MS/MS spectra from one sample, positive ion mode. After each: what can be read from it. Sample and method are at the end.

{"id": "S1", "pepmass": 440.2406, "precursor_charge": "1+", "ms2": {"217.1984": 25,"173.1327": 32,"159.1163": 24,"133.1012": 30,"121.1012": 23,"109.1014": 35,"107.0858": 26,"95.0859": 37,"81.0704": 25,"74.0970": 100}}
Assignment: Ion formula C24H35NNaO5+; adduct and structure open. Another ion of the same compound would help confirm this. RT = 9.7 min.
Peak formulas, by exact mass: m/z 173.1327 C13H17+; m/z 159.1163 C12H15+; m/z 109.1014 C8H13+; m/z 107.0858 C8H11+; m/z 95.0859 C7H11+; m/z 81.0704 C6H9+; m/z 74.0970 C4H12N+

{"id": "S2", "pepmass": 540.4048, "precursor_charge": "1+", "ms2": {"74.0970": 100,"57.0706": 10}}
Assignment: Ion formula C34H54NO4+; adduct and structure open. RT = 9.7 min.
Peak formulas, by exact mass: m/z 74.0970 C4H12N+; m/z 57.0706 C4H9+

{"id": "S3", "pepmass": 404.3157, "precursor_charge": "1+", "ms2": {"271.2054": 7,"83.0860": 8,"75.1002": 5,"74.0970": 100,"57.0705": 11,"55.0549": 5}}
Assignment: Ion formula C25H42NO3+; adduct and structure open. RT = 9.7 min.
Peak formulas, by exact mass: m/z 271.2054 C19H27O+; m/z 83.0860 C6H11+; m/z 57.0705 C4H9+; m/z 55.0549 C4H7+

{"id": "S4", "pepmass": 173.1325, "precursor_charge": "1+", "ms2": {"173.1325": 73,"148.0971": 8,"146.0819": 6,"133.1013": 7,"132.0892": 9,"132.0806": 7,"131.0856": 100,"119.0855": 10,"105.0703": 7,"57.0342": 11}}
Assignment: Ion formula C13H17+; adduct and structure open. RT = 9.7 min.
Peak formulas, by exact mass: m/z 173.1325 precursor; m/z 131.0856 C10H11+ (loss of C3H6); m/z 119.0855 C9H11+ (loss of C4H6); m/z 105.0703 C8H9+ (loss of C5H8)

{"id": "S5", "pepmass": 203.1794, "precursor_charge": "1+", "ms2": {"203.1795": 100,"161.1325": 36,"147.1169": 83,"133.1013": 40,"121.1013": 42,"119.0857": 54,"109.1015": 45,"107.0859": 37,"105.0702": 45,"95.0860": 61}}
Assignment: Ion formula C15H23+; adduct and structure open. RT = 9.7 min.
Peak formulas, by exact mass: m/z 203.1795 precursor; m/z 161.1325 C12H17+ (loss of C3H6); m/z 147.1169 C11H15+ (loss of C4H8); m/z 119.0857 C9H11+ (loss of C6H12); m/z 109.1015 C8H13+ (loss of C7H10); m/z 107.0859 C8H11+ (loss of C7H12); m/z 105.0702 C8H9+ (loss of C7H14); m/z 95.0860 C7H11+

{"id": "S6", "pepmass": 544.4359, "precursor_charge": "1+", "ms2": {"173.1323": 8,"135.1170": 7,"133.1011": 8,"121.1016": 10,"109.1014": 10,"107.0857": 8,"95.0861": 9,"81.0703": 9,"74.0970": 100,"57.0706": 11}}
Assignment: Ion formula C34H58NO4+; adduct and structure open. RT = 9.8 min.
Peak formulas, by exact mass: m/z 173.1323 C13H17+; m/z 109.1014 C8H13+; m/z 107.0857 C8H11+; m/z 95.0861 C7H11+; m/z 81.0703 C6H9+; m/z 57.0706 C4H9+

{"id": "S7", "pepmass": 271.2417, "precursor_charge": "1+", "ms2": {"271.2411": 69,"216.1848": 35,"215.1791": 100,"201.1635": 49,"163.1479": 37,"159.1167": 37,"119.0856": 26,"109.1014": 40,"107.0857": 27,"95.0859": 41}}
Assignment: Ion formula C20H31+; adduct and structure open. RT = 9.8 min.
Peak formulas, by exact mass: m/z 271.2411 precursor; m/z 215.1791 C16H23+ (loss of C4H8); m/z 201.1635 C15H21+ (loss of C5H10); m/z 163.1479 C12H19+; m/z 159.1167 C12H15+; m/z 119.0856 C9H11+; m/z 109.1014 C8H13+; m/z 107.0857 C8H11+; m/z 95.0859 C7H11+

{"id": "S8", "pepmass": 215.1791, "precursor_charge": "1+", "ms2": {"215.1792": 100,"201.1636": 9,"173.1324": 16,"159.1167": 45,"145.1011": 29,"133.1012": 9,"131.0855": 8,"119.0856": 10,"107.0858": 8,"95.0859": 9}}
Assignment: Ion formula C16H23+; adduct and structure open. RT = 9.8 min.
Peak formulas, by exact mass: m/z 215.1792 precursor; m/z 201.1636 C15H21+ (loss of CH2); m/z 173.1324 C13H17+ (loss of C3H6); m/z 159.1167 C12H15+ (loss of C4H8); m/z 145.1011 C11H13+ (loss of C5H10); m/z 131.0855 C10H11+ (loss of C6H12); m/z 119.0856 C9H11+ (loss of C7H12); m/z 107.0858 C8H11+; m/z 95.0859 C7H11+

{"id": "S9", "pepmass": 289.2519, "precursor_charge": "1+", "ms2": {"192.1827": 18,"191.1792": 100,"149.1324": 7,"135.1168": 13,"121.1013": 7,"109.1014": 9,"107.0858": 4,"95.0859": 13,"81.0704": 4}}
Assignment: Ion formula C20H33O+; adduct and structure open. RT = 9.8 min.
Peak formulas, by exact mass: m/z 191.1792 C14H23+ (loss of C6H10O); m/z 149.1324 C11H17+; m/z 109.1014 C8H13+; m/z 107.0858 C8H11+; m/z 95.0859 C7H11+; m/z 81.0704 C6H9+

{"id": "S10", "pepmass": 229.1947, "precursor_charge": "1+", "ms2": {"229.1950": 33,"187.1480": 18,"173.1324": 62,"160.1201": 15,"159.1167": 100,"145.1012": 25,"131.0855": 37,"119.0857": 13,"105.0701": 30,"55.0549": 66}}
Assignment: Ion formula C17H25+; adduct and structure open. RT = 9.8 min.
Peak formulas, by exact mass: m/z 229.1950 precursor; m/z 187.1480 C14H19+ (loss of C3H6); m/z 173.1324 C13H17+ (loss of C4H8); m/z 159.1167 C12H15+ (loss of C5H10); m/z 145.1012 C11H13+ (loss of C6H12); m/z 131.0855 C10H11+ (loss of C7H14); m/z 119.0857 C9H11+; m/z 105.0701 C8H9+; m/z 55.0549 C4H7+

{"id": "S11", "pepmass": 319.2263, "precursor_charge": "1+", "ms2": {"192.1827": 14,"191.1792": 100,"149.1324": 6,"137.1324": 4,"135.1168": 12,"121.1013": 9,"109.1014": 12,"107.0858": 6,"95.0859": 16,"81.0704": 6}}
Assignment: Ion formula C20H31O3+; adduct and structure open. RT = 9.8 min.
Peak formulas, by exact mass: m/z 191.1792 C14H23+; m/z 149.1324 C11H17+; m/z 137.1324 C10H17+; m/z 109.1014 C8H13+; m/z 107.0858 C8H11+; m/z 95.0859 C7H11+; m/z 81.0704 C6H9+

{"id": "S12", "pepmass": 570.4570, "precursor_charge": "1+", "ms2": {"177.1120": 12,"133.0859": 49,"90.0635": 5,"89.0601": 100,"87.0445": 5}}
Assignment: Likely formula C29H60O9 ([M+NH4]+, ion C29H64NO9+). Likely class: Organooxygen compounds. RT = 9.8 min.
Chance of each structure for C29H60O9 [M+NH4]+: CCCCCCCCCCCC(C)OCCOCCOCCOCCOCCOCCOCCOCCO (26%); CCCCCCCCCCCCCOCCOCCOCCOCCOCCOCCOCCOCCO (14%); CCCCCCCCCCC(CC)OCCOCCOCCOCCOCCOCCOCCOCCO (in silico) (4%); CCCCCCC(CCCCCC)OCCOCCOCCOCCOCCOCCOCCOCCO (in silico) (3%); something else (53%)
Peak formulas, by exact mass: m/z 177.1120 C8H17O4+; m/z 89.0601 C4H9O2+; m/z 87.0445 C4H7O2+

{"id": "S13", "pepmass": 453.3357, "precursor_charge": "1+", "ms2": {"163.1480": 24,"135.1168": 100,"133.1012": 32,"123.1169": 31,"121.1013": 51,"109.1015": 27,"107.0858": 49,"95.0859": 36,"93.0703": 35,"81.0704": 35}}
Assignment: Ion formula C30H45O3+; adduct and structure open. Likely class: Prenol lipids. RT = 9.8 min.
Peak formulas, by exact mass: m/z 163.1480 C12H19+; m/z 123.1169 C9H15+; m/z 109.1015 C8H13+; m/z 107.0858 C8H11+; m/z 95.0859 C7H11+; m/z 93.0703 C7H9+; m/z 81.0704 C6H9+

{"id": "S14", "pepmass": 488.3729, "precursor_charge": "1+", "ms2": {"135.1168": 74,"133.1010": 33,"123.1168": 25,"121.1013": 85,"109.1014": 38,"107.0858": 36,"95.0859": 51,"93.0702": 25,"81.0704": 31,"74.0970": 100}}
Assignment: Ion formula C30H50NO4+; adduct and structure open. RT = 9.8 min.
Peak formulas, by exact mass: m/z 123.1168 C9H15+; m/z 109.1014 C8H13+; m/z 107.0858 C8H11+; m/z 95.0859 C7H11+; m/z 93.0702 C7H9+; m/z 81.0704 C6H9+

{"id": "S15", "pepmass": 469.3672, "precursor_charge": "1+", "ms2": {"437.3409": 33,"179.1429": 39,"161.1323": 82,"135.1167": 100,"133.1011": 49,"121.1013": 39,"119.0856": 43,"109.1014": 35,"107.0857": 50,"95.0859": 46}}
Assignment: Ion formula C31H49O3+; adduct and structure open. RT = 9.8 min.
Peak formulas, by exact mass: m/z 437.3409 C30H45O2+ (loss of CH4O); m/z 179.1429 C12H19O+; m/z 161.1323 C12H17+; m/z 119.0856 C9H11+; m/z 109.1014 C8H13+; m/z 107.0857 C8H11+; m/z 95.0859 C7H11+

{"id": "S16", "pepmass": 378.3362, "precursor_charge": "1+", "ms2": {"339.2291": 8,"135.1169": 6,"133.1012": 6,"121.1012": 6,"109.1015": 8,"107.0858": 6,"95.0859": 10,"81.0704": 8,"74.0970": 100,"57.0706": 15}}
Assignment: Ion formula C24H44NO2+; adduct and structure open. RT = 9.8 min.
Peak formulas, by exact mass: m/z 109.1015 C8H13+; m/z 107.0858 C8H11+; m/z 95.0859 C7H11+; m/z 81.0704 C6H9+; m/z 57.0706 C4H9+

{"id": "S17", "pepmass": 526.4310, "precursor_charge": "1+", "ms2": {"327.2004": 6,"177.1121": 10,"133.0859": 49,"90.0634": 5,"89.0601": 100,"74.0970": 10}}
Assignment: Likely formula C27H56O8 ([M+NH4]+, ion C27H60NO8+). Likely class: Organooxygen compounds. RT = 9.8 min.
Chance of each structure for C27H56O8 [M+NH4]+: CCCCCCCCCCCCCOCCOCCOCCOCCOCCOCCOCCO (19%); CCCCCCCCCCCC(C)OCCOCCOCCOCCOCCOCCOCCO (in silico) (10%); something else (71%)

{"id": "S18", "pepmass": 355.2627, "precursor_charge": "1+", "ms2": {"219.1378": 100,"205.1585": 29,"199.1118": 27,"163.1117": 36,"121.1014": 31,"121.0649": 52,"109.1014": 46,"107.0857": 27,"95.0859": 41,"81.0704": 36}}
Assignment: Ion formula C24H35O2+; adduct and structure open. RT = 9.8 min.
Peak formulas, by exact mass: m/z 219.1378 C14H19O2+; m/z 205.1585 C14H21O+; m/z 199.1118 C14H15O+; m/z 163.1117 C11H15O+; m/z 121.0649 C8H9O+; m/z 109.1014 C8H13+; m/z 107.0857 C8H11+; m/z 95.0859 C7H11+; m/z 81.0704 C6H9+

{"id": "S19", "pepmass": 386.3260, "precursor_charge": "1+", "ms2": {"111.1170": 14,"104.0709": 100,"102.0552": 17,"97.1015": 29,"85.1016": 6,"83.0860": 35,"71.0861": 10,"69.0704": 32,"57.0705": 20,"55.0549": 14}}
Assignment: Ion formula C22H44NO4+; adduct and structure open. RT = 9.8 min.
Peak formulas, by exact mass: m/z 111.1170 C8H15+; m/z 104.0709 C4H10NO2+; m/z 102.0552 C4H8NO2+; m/z 97.1015 C7H13+; m/z 85.1016 C6H13+; m/z 83.0860 C6H11+; m/z 71.0861 C5H11+; m/z 69.0704 C5H9+; m/z 57.0705 C4H9+; m/z 55.0549 C4H7+

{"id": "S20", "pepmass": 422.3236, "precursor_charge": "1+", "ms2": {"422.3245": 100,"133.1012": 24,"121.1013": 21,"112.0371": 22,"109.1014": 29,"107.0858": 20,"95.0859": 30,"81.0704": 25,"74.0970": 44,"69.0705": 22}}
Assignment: Likely formula C23H45NO4 ([M+Na]+, ion C23H45NNaO4+). Likely class: Carboxylic acids and derivatives. Another ion of the same compound would help confirm this. RT = 9.8 min.
Peak formulas, by exact mass: m/z 422.3245 precursor; m/z 112.0371 C3H7NNaO2+; m/z 109.1014 C8H13+; m/z 107.0858 C8H11+; m/z 95.0859 C7H11+; m/z 81.0704 C6H9+; m/z 74.0970 C4H12N+; m/z 69.0705 C5H9+

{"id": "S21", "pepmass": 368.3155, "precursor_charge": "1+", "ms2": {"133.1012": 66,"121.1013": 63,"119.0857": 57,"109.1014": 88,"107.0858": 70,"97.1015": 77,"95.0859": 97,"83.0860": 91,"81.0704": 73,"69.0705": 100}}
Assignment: Ion formula C22H42NO3+; adduct and structure open. RT = 9.8 min.
Peak formulas, by exact mass: m/z 119.0857 C9H11+; m/z 109.1014 C8H13+; m/z 107.0858 C8H11+; m/z 97.1015 C7H13+; m/z 95.0859 C7H11+; m/z 83.0860 C6H11+; m/z 81.0704 C6H9+; m/z 69.0705 C5H9+

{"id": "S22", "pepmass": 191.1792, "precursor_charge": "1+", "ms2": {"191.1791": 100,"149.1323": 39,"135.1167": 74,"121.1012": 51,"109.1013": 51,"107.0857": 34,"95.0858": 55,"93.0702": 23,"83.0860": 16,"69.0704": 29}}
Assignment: Ion formula C14H23+; adduct and structure open. RT = 9.8 min.
Peak formulas, by exact mass: m/z 191.1791 precursor; m/z 149.1323 C11H17+ (loss of C3H6); m/z 109.1013 C8H13+ (loss of C6H10); m/z 107.0857 C8H11+ (loss of C6H12); m/z 95.0858 C7H11+ (loss of C7H12); m/z 93.0702 C7H9+ (loss of C7H14); m/z 83.0860 C6H11+; m/z 69.0704 C5H9+

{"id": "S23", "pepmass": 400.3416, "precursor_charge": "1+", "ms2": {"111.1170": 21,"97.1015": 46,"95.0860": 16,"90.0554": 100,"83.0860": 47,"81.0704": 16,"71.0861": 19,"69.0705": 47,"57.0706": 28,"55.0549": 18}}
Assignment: Ion formula C23H46NO4+; adduct and structure open. Likely class: Carboxylic acids and derivatives. RT = 9.8 min.
Peak formulas, by exact mass: m/z 111.1170 C8H15+; m/z 97.1015 C7H13+; m/z 95.0860 C7H11+; m/z 90.0554 C3H8NO2+; m/z 83.0860 C6H11+; m/z 81.0704 C6H9+; m/z 71.0861 C5H11+; m/z 69.0705 C5H9+; m/z 57.0706 C4H9+; m/z 55.0549 C4H7+

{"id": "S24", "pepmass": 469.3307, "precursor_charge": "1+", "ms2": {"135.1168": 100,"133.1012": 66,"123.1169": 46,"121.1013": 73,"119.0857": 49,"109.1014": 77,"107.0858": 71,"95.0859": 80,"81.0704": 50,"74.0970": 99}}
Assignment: Ion formula C30H45O4+; adduct and structure open. Likely class: Prenol lipids. RT = 9.8 min.
Peak formulas, by exact mass: m/z 123.1169 C9H15+; m/z 119.0857 C9H11+; m/z 109.1014 C8H13+; m/z 107.0858 C8H11+; m/z 95.0859 C7H11+; m/z 81.0704 C6H9+

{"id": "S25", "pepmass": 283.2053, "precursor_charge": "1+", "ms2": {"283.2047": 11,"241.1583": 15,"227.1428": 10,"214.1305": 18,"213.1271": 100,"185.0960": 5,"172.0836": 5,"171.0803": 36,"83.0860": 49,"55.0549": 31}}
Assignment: Ion formula C20H27O+; adduct and structure open. RT = 9.9 min.
Chance of each structure for C20H26O [M+H]+: CC(C)=CCCc1c(C)ccc2cc(C(C)C)c(O)cc12 (9%); 5,5,9-trimethyl-3-propan-2-yl-7,8-dihydro-6H-anthracen-2-ol, Cc1c2c(cc3cc(C(C)C)c(O)cc13)C(C)(C)CCC2 (7%); something else (84%)
Peak formulas, by exact mass: m/z 283.2047 precursor; m/z 241.1583 C17H21O+ (loss of C3H6); m/z 227.1428 C16H19O+ (loss of C4H8); m/z 213.1271 C15H17O+ (loss of C5H10); m/z 185.0960 C13H13O+ (loss of C7H14); m/z 171.0803 C12H11O+; m/z 83.0860 C6H11+; m/z 55.0549 C4H7+

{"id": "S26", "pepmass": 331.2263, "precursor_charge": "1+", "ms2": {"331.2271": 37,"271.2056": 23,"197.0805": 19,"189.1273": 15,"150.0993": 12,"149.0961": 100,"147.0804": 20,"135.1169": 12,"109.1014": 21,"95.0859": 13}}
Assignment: Likely formula C21H30O3 ([M+H]+, ion C21H31O3+). RT = 9.9 min.
Chance of each structure for C21H30O3 [M+H]+: COC(=O)C1(C)CCCC2(C)Oc3ccc(C(C)C)cc3CCC21 (23%); Totarol-19-Carboxylic Acid, Methyl Ester, COC(=O)C1(C)CCCC2(C)c3ccc(O)c(C(C)C)c3CCC12 (7%); COC(=O)C1(C)CCCC2(C)c3cc(O)c(C(C)C)cc3CCC12 (6%); CCCc1cc2c(cc1O)C1(C)CCCC(C)(C(=O)OC)C1CC2 (6%); something else (58%)
Peak formulas, by exact mass: m/z 331.2271 precursor; m/z 271.2056 C19H27O+ (loss of C2H4O2); m/z 189.1273 C13H17O+; m/z 149.0961 C10H13O+; m/z 147.0804 C10H11O+; m/z 109.1014 C8H13+; m/z 95.0859 C7H11+

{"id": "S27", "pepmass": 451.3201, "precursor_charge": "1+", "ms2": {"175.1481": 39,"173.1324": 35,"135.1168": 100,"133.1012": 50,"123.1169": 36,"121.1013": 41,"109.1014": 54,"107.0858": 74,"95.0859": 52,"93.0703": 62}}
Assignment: Ion formula C30H43O3+; adduct and structure open. RT = 9.9 min.
Peak formulas, by exact mass: m/z 175.1481 C13H19+; m/z 173.1324 C13H17+; m/z 123.1169 C9H15+; m/z 109.1014 C8H13+; m/z 107.0858 C8H11+; m/z 95.0859 C7H11+; m/z 93.0703 C7H9+

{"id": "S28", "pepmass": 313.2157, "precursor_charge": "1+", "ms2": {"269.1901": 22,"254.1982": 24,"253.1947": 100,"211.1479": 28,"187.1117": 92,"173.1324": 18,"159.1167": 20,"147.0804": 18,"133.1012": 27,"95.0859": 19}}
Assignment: Ion formula C21H29O2+; adduct and structure open. RT = 9.9 min.
Chance of each structure: COC(=O)C1(C)CCCC2(C)c3ccc(C(C)C)cc3C(O)CC12 as [M+H-H2O]+ (14%); COC1CC2C(C)(C(=O)O)CCCC2(C)c2ccc(C(C)C)cc21 as [M+H-H2O]+ (4%); COC(=O)C12CCCC(C)(C)C1C=Cc1cc(C(C)C)ccc12 as [M+H]+ (4%); something else (78%)
Peak formulas, by exact mass: m/z 269.1901 C19H25O+ (loss of C2H4O); m/z 253.1947 C19H25+ (loss of C2H4O2); m/z 211.1479 C16H19+; m/z 187.1117 C13H15O+; m/z 173.1324 C13H17+; m/z 159.1167 C12H15+; m/z 147.0804 C10H11O+; m/z 95.0859 C7H11+

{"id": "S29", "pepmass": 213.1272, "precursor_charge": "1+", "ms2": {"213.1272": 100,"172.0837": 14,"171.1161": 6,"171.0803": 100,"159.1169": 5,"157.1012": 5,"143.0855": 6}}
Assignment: Ion formula C15H17O+; adduct and structure open. May be an in-source fragment of S25. RT = 9.9 min.
Peak formulas, by exact mass: m/z 213.1272 precursor; m/z 171.1161 C13H15+ (loss of C2H2O); m/z 171.0803 C12H11O+ (loss of C3H6); m/z 159.1169 C12H15+ (loss of C3H2O); m/z 157.1012 C12H13+ (loss of C3H4O); m/z 143.0855 C11H11+ (loss of C4H6O)

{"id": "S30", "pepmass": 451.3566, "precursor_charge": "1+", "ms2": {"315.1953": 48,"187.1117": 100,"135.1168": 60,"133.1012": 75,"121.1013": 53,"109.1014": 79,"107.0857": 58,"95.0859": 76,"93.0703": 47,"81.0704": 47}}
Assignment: Ion formula C31H47O2+; adduct and structure open. Likely class: Prenol lipids. RT = 9.9 min.
Peak formulas, by exact mass: m/z 187.1117 C13H15O+; m/z 109.1014 C8H13+; m/z 107.0857 C8H11+; m/z 95.0859 C7H11+; m/z 93.0703 C7H9+; m/z 81.0704 C6H9+

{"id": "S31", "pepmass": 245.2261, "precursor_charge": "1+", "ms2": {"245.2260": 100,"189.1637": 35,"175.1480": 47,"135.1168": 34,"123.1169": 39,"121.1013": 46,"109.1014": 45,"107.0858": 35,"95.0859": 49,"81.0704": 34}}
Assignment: Ion formula C18H29+; adduct and structure open. RT = 9.9 min.
Peak formulas, by exact mass: m/z 245.2260 precursor; m/z 189.1637 C14H21+ (loss of C4H8); m/z 175.1480 C13H19+ (loss of C5H10); m/z 123.1169 C9H15+; m/z 109.1014 C8H13+; m/z 107.0858 C8H11+; m/z 95.0859 C7H11+; m/z 81.0704 C6H9+

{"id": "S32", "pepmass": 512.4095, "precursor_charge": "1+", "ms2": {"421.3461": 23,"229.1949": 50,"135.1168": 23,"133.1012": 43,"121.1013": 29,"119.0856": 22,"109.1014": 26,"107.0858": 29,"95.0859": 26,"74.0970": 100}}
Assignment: Ion formula C33H54NO3+; adduct and structure open. Likely class: Prenol lipids. RT = 9.9 min.
Peak formulas, by exact mass: m/z 421.3461 C30H45O+ (loss of C3H9NO2); m/z 229.1949 C17H25+; m/z 119.0856 C9H11+; m/z 109.1014 C8H13+; m/z 107.0858 C8H11+; m/z 95.0859 C7H11+; m/z 74.0970 C4H12N+

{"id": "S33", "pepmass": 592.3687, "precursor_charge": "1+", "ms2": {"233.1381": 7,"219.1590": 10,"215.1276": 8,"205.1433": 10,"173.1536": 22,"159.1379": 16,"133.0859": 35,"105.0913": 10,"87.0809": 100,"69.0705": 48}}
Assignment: Likely formula C29H50O11 ([M+NH4]+, ion C29H54NO11+). Likely class: Peptidomimetics. RT = 9.9 min.
Peak formulas, by exact mass: m/z 233.1381 C11H21O5+; m/z 219.1590 C11H23O4+; m/z 215.1276 C11H19O4+; m/z 205.1433 C10H21O4+; m/z 173.1536 C10H21O2+; m/z 159.1379 C9H19O2+; m/z 105.0913 C5H13O2+; m/z 87.0809 C5H11O+; m/z 69.0705 C5H9+

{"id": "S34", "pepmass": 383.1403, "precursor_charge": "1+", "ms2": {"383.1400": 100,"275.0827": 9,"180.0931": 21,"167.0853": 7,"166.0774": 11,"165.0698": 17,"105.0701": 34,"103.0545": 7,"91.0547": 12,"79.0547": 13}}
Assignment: Ion formula C22H24O4P+; adduct and structure open. Likely class: Organic phosphoric acids and derivatives. RT = 9.9 min.
Peak formulas, by exact mass: m/z 383.1400 precursor; m/z 275.0827 C15H16O3P+; m/z 180.0931 C14H12+•; m/z 167.0853 C13H11+; m/z 166.0774 C13H10+•; m/z 165.0698 C13H9+; m/z 105.0701 C8H9+; m/z 103.0545 C8H7+; m/z 91.0547 C7H7+; m/z 79.0547 C6H7+

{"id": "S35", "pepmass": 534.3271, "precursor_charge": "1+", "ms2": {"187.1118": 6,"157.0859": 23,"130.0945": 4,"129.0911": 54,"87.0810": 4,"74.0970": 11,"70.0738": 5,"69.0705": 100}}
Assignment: Likely formula C26H44O10 ([M+NH4]+, ion C26H48NO10+). RT = 9.9 min.
Peak formulas, by exact mass: m/z 187.1118 C13H15O+; m/z 157.0859 C8H13O3+; m/z 129.0911 C7H13O2+; m/z 87.0810 C5H11O+; m/z 69.0705 C5H9+

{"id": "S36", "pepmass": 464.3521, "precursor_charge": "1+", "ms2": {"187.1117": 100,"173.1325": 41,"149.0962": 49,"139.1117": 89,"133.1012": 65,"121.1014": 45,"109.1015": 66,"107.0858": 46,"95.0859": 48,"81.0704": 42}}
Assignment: The ion is best explained as C31H46NO2+. RT = 9.9 min.
Peak formulas, by exact mass: m/z 187.1117 C13H15O+; m/z 173.1325 C13H17+; m/z 149.0962 C10H13O+; m/z 139.1117 C9H15O+; m/z 109.1015 C8H13+; m/z 107.0858 C8H11+; m/z 95.0859 C7H11+; m/z 81.0704 C6H9+

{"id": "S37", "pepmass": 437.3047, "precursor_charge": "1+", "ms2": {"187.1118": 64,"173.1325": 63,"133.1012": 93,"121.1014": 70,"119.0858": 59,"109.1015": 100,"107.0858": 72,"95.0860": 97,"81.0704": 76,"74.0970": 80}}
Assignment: Ion formula C29H41O3+; adduct and structure open. RT = 9.9 min.
Peak formulas, by exact mass: m/z 187.1118 C13H15O+; m/z 173.1325 C13H17+; m/z 119.0858 C9H11+; m/z 109.1015 C8H13+; m/z 107.0858 C8H11+; m/z 95.0860 C7H11+; m/z 81.0704 C6H9+

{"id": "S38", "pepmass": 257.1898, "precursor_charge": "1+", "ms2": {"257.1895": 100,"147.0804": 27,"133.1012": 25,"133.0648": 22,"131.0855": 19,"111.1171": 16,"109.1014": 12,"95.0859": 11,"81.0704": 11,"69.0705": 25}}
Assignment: Ion formula C18H25O+; adduct and structure open. RT = 9.9 min.
Peak formulas, by exact mass: m/z 257.1895 precursor; m/z 147.0804 C10H11O+; m/z 133.0648 C9H9O+; m/z 131.0855 C10H11+; m/z 111.1171 C8H15+; m/z 109.1014 C8H13+; m/z 95.0859 C7H11+; m/z 81.0704 C6H9+; m/z 69.0705 C5H9+

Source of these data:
Source given for the study: environmental samples
Acquired on: Q Exactive HF
Preparation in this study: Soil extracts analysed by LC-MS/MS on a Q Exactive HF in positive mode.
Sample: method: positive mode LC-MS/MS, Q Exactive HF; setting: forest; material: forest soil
Dataset: Tuebingen Forest Soil Meta-Metabolome
MassIVE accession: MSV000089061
